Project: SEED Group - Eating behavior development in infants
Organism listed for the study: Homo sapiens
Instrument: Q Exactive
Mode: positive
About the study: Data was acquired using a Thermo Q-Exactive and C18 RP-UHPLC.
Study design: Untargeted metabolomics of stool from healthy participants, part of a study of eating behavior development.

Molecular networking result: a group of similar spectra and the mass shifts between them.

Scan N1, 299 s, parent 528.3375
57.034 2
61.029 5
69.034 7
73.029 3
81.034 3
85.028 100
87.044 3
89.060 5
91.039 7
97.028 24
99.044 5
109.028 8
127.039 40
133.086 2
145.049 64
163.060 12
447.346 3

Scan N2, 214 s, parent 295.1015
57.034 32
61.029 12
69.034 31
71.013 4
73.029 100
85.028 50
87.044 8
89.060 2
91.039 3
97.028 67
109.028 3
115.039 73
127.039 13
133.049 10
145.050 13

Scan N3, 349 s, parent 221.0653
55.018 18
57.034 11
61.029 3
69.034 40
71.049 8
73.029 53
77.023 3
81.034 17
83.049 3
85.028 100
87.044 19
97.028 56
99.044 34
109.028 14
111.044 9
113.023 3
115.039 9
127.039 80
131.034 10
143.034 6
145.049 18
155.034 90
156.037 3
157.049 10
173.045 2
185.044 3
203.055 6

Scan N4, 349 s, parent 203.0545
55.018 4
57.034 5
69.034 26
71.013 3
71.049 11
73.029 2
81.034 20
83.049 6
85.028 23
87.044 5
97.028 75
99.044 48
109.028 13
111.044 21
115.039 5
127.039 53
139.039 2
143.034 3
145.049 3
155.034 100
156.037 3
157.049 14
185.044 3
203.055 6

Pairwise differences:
N3 to N1: +307.272, +C16H37NO4
N4 to N3: +18.011, +H2O
N3 to N2: +74.036, +C3H6O2

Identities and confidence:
N1: [M+NH4]+ of C24H46O11; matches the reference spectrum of CCCCCCCCCCCCOC1OC(CO)C(OC2OC(CO)C(O)C(O)C2O)C(O)C1O. Branching and double-bond position are not determined by this spectrum.
N3: Ion formula C8H13O7+; adduct and structure open.
N4: Ion formula C8H11O6+; adduct and structure open.
N2: Ion formula C11H19O9+; adduct and structure open.
